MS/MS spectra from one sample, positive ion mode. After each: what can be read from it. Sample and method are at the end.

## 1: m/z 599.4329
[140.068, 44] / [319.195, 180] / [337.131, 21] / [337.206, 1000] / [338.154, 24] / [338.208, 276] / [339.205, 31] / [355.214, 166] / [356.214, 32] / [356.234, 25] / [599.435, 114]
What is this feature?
Unknown. Eluted at 9.6 min.

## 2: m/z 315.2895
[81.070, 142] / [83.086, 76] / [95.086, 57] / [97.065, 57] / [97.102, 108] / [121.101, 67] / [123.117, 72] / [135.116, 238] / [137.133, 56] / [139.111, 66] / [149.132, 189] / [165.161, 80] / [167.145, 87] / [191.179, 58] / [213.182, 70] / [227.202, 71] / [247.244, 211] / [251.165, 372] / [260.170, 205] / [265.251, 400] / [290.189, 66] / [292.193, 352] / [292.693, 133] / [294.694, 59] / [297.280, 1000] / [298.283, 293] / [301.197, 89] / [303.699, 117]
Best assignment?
C19H39O3+; most likely C19H38O3 as [M+H]+. No structure assigned. Confidence 0.94. Eluted at 9.7 min.
Fragment ions: 297.280 = C19H37O2+ loss of H2O; 265.251 = C18H33O+ loss of CH6O2; 247.244 = C18H31+ loss of CH8O3; 227.202 = C14H27O2+ loss of C5H12O; 149.132 = C11H17+; 139.111 = C9H15O+; 137.133 = C10H17+; 135.116 = C10H15+; 123.117 = C9H15+; 121.101 = C9H13+; 97.102 = C7H13+; 97.065 = C6H9O+; 95.086 = C7H11+; 83.086 = C6H11+; 81.070 = C6H9+

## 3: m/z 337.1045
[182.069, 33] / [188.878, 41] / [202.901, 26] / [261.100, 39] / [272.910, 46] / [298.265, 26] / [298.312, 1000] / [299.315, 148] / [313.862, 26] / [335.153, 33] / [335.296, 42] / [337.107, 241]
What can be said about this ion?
Unknown. Eluted at 11.1 min.

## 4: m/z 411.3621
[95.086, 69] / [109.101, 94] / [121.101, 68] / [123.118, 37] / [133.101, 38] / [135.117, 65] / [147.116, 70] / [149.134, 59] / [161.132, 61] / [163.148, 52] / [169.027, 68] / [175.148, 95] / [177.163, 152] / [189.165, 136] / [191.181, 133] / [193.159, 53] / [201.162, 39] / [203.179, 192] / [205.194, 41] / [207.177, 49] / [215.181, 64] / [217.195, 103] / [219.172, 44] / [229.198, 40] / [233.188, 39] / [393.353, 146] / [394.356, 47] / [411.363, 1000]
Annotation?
The ion is C29H47O+. Confidence 1.00. Eluted at 9.4 min.
Fragment ions: 411.363 = precursor; 393.353 = C29H45+ loss of H2O; 217.195 = C16H25+; 215.181 = C16H23+; 205.194 = C15H25+; 203.179 = C15H23+; 201.162 = C15H21+; 193.159 = C13H21O+; 191.181 = C14H23+; 189.165 = C14H21+; 177.163 = C13H21+; 175.148 = C13H19+; 163.148 = C12H19+; 161.132 = C12H17+; 147.116 = C11H15+; 135.117 = C10H15+; 133.101 = C10H13+; 123.118 = C9H15+; 121.101 = C9H13+; 109.101 = C8H13+; 95.086 = C7H11+

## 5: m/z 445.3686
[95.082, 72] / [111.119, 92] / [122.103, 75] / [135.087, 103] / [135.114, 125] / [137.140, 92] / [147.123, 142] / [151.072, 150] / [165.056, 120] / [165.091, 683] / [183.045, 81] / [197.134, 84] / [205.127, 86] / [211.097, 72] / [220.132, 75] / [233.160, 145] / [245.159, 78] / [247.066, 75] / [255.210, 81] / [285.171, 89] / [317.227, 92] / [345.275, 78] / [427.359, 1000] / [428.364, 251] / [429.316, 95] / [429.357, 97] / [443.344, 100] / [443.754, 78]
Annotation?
The ion is C29H49O3+. Confidence 0.97. Eluted at 9.8 min.
Fragment ions: 427.359 = C29H47O2+ loss of H2O; 255.210 = C19H27+; 165.091 = C10H13O2+

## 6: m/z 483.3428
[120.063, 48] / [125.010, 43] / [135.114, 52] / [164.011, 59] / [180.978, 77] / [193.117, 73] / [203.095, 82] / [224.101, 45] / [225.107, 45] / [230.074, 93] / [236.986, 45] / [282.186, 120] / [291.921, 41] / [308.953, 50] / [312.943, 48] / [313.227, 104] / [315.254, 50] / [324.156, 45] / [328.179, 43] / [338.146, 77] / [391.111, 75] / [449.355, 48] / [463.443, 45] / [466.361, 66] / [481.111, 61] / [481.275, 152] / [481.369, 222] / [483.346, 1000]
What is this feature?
Unknown. Eluted at 10.3 min.

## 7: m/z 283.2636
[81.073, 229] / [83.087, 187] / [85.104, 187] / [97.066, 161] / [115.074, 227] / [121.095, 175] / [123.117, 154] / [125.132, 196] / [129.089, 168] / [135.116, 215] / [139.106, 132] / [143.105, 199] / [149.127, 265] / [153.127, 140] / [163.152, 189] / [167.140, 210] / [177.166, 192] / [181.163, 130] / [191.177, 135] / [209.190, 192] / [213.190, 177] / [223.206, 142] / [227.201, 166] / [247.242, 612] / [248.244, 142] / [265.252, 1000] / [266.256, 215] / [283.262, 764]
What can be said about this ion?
The ion is C18H35O2+. Possibly formed in the source. Confidence 1.00. Eluted at 10.3 min.
Fragment ions: 283.262 = precursor; 265.252 = C18H33O+ loss of H2O; 247.242 = C18H31+ loss of 2 H2O; 227.201 = C14H27O2+ loss of C4H8; 223.206 = C15H27O+ loss of C3H8O; 209.190 = C14H25O+ loss of C4H10O; 153.127 = C10H17O+; 135.116 = C10H15+; 125.132 = C9H17+; 123.117 = C9H15+; 115.074 = C6H11O2+; 97.066 = C6H9O+; 83.087 = C6H11+

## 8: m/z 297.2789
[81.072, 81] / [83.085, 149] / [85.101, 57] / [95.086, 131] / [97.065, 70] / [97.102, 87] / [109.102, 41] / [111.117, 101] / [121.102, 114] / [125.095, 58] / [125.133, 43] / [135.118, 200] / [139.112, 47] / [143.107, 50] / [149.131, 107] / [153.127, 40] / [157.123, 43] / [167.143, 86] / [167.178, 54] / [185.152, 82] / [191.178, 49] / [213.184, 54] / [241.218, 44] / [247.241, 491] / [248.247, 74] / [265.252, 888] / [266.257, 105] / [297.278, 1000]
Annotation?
The ion is C19H37O2+. Likely class: Fatty Acyls. Confidence 1.00. Eluted at 9.7 min.
Fragment ions: 297.278 = precursor; 265.252 = C18H33O+ loss of CH4O; 247.241 = C18H31+ loss of CH6O2; 241.218 = C15H29O2+ loss of C4H8; 213.184 = C13H25O2+ loss of C6H12; 167.143 = C11H19O+; 157.123 = C9H17O2+; 153.127 = C10H17O+; 149.131 = C11H17+; 143.107 = C8H15O2+; 139.112 = C9H15O+; 135.118 = C10H15+; 125.133 = C9H17+; 125.095 = C8H13O+; 121.102 = C9H13+; 111.117 = C8H15+; 109.102 = C8H13+; 97.102 = C7H13+; 97.065 = C6H9O+; 95.086 = C7H11+; 85.101 = C6H13+; 83.085 = C6H11+

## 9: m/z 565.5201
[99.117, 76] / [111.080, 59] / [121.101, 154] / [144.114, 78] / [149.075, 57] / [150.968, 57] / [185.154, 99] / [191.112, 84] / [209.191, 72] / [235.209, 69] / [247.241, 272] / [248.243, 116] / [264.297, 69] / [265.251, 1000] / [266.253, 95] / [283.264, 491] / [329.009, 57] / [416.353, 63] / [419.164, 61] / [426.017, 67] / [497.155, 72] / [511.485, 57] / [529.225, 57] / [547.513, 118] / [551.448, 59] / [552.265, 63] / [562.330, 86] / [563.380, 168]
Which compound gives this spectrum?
The ion is C36H69O4+. Confidence 0.99. Eluted at 10.4 min.
Fragment ions: 511.485 = C36H63O+ loss of 3 H2O; 283.264 = C18H35O2+; 265.251 = C18H33O+; 247.241 = C18H31+; 209.191 = C14H25O+; 185.154 = C11H21O2+; 121.101 = C9H13+; 111.080 = C7H11O+; 99.117 = C7H15+

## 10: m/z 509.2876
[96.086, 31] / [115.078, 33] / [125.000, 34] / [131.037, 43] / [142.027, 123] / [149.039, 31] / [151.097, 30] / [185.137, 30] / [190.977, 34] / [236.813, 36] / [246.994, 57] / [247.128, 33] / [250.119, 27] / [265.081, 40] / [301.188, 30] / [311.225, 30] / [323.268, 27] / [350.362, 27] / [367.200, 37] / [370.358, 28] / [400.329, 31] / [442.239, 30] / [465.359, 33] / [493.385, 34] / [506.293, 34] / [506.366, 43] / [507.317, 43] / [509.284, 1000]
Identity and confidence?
No confident match or formula. Eluted at 9.3 min.

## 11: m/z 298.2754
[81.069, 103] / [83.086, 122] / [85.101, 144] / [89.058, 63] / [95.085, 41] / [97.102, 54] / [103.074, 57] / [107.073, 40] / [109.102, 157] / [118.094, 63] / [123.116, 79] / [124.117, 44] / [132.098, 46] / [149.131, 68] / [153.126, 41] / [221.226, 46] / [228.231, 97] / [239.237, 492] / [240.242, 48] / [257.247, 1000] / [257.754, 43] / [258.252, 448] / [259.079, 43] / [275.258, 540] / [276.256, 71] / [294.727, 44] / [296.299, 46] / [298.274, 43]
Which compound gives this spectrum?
The ion is C18H36NO2+. Confidence 0.95. Eluted at 10.0 min.
Fragment ions: 298.274 = precursor; 257.247 = C16H33O2+ loss of C2H3N; 239.237 = C16H31O+ loss of C2H5NO; 228.231 = C14H30NO+ loss of C4H6O; 221.226 = C16H29+ loss of C2H7NO2; 123.116 = C9H15+; 109.102 = C8H13+; 103.074 = C5H11O2+; 97.102 = C7H13+; 95.085 = C7H11+; 85.101 = C6H13+; 83.086 = C6H11+

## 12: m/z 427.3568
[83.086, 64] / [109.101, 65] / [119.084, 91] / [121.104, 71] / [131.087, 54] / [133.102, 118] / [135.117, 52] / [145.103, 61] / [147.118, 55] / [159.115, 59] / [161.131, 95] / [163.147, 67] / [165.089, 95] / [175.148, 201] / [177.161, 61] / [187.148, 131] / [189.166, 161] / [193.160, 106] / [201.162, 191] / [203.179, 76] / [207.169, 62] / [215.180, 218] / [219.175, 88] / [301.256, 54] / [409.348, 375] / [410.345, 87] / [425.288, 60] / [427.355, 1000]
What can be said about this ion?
The ion is C29H47O2+. Confidence 1.00. Eluted at 9.8 min.
Fragment ions: 427.355 = precursor; 409.348 = C29H45O+ loss of H2O; 219.175 = C15H23O+; 215.180 = C16H23+; 203.179 = C15H23+; 193.160 = C13H21O+; 187.148 = C14H19+; 175.148 = C13H19+; 163.147 = C12H19+; 135.117 = C10H15+; 133.102 = C10H13+; 119.084 = C9H11+; 109.101 = C8H13+; 83.086 = C6H11+

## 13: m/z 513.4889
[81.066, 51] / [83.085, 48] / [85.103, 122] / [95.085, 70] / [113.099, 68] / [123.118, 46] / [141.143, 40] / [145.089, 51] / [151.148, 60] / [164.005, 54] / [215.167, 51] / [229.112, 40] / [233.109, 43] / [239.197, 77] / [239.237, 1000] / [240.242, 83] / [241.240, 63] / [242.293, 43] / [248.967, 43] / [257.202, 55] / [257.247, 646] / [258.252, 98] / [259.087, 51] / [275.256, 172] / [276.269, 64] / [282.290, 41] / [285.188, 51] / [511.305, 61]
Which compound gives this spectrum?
The ion is C32H65O4+. Confidence 0.97. Eluted at 10.0 min.
Fragment ions: 275.256 = C16H35O3+; 257.247 = C16H33O2+; 239.237 = C16H31O+; 151.148 = C11H19+; 123.118 = C9H15+; 95.085 = C7H11+; 83.085 = C6H11+

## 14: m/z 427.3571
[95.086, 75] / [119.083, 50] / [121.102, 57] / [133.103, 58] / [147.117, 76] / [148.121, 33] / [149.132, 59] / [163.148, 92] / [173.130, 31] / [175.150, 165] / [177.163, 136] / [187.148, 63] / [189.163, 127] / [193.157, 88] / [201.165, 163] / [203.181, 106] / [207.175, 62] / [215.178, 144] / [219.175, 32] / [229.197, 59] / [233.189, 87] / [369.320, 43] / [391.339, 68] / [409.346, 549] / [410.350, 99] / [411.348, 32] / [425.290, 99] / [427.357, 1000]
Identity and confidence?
The ion is C29H47O2+. Confidence 1.00. Eluted at 9.7 min.
Fragment ions: 427.357 = precursor; 409.346 = C29H45O+ loss of H2O; 391.339 = C29H43+ loss of 2 H2O; 233.189 = C16H25O+; 229.197 = C17H25+; 219.175 = C15H23O+; 215.178 = C16H23+; 207.175 = C14H23O+; 203.181 = C15H23+; 201.165 = C15H21+; 189.163 = C14H21+; 187.148 = C14H19+; 177.163 = C13H21+; 175.150 = C13H19+; 163.148 = C12H19+; 149.132 = C11H17+; 147.117 = C11H15+; 121.102 = C9H13+; 95.086 = C7H11+

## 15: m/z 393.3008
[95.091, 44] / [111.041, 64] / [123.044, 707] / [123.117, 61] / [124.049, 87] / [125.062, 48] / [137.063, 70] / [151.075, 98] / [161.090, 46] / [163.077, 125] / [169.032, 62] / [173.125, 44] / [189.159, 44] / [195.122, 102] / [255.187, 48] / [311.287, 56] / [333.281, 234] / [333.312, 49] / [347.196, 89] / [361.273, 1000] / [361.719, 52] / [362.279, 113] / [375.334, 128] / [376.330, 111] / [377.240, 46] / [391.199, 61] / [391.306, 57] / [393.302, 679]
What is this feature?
The ion is C24H41O4+. Confidence 0.96. Eluted at 9.4 min.
Fragment ions: 393.302 = precursor; 362.279 = C23H38O3+•; 361.273 = C23H37O3+ loss of CH4O; 333.281 = C22H37O2+ loss of C2H4O2; 163.077 = C10H11O2+; 151.075 = C9H11O2+; 123.117 = C9H15+; 123.044 = C7H7O2+

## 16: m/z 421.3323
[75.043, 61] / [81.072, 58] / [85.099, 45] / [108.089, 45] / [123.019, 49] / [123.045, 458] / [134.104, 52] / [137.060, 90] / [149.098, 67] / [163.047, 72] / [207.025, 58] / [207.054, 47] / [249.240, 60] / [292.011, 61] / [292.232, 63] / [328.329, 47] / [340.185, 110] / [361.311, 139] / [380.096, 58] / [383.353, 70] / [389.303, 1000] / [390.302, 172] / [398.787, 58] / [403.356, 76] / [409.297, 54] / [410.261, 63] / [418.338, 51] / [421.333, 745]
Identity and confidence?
The ion is C26H45O4+. Confidence 0.96. Eluted at 10.3 min.
Fragment ions: 421.333 = precursor; 389.303 = C25H41O3+ loss of CH4O; 361.311 = C24H41O2+ loss of C2H4O2; 137.060 = C8H9O2+; 123.045 = C7H7O2+; 75.043 = C3H7O2+

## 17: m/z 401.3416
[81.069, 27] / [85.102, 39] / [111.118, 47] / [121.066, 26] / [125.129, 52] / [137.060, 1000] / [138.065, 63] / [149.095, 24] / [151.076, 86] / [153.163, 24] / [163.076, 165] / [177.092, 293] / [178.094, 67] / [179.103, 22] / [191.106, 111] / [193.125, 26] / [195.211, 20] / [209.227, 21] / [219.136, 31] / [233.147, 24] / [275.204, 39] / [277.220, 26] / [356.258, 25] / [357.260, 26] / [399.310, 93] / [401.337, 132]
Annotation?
The ion is C27H45O2+. Confidence 0.99. Eluted at 10.0 min.
Fragment ions: 401.337 = precursor; 191.106 = C12H15O2+; 177.092 = C11H13O2+; 163.076 = C10H11O2+; 151.076 = C9H11O2+; 137.060 = C8H9O2+; 111.118 = C8H15+
Chance of each structure for C27H44O2 [M+H]+: 30% CC(=CCCC1(C)CCc2cc(O)cc(C)c2O1)CCCC(C)CCCC(C)C; 70% other

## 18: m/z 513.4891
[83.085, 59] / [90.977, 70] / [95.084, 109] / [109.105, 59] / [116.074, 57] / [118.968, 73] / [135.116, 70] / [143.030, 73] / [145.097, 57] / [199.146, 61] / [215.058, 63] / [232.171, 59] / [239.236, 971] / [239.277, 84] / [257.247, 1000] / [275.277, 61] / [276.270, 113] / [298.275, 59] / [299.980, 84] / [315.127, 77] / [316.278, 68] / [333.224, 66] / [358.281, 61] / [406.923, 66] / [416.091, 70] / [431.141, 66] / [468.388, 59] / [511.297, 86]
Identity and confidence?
The ion is C32H65O4+. Confidence 0.95. Eluted at 10.1 min.
Fragment ions: 257.247 = C16H33O2+; 239.236 = C16H31O+; 135.116 = C10H15+; 83.085 = C6H11+

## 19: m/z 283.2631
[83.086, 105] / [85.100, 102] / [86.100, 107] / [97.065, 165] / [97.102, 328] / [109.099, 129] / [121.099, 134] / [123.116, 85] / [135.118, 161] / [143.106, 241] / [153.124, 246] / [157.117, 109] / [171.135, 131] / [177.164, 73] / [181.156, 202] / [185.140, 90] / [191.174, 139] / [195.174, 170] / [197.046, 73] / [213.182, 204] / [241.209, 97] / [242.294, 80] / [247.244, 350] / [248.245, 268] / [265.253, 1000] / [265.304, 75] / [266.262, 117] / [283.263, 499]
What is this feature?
The ion is C18H35O2+. Confidence 1.00. Eluted at 10.3 min.
Fragment ions: 283.263 = precursor; 265.253 = C18H33O+ loss of H2O; 247.244 = C18H31+ loss of 2 H2O; 195.174 = C13H23O+ loss of C5H12O; 143.106 = C8H15O2+; 135.118 = C10H15+; 123.116 = C9H15+; 97.102 = C7H13+; 97.065 = C6H9O+; 83.086 = C6H11+

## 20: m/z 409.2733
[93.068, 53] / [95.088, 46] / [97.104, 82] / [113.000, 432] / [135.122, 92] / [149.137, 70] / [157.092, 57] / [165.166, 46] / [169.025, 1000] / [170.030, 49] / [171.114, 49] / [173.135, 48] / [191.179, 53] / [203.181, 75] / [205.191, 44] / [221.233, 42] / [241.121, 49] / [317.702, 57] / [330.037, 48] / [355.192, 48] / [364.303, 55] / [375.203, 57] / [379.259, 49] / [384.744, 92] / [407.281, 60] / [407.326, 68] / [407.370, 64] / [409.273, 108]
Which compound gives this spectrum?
Unassigned. Eluted at 9.2 min.

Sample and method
Sample origin: Mus musculus
Instrument: maXis
Material: cecum
Title: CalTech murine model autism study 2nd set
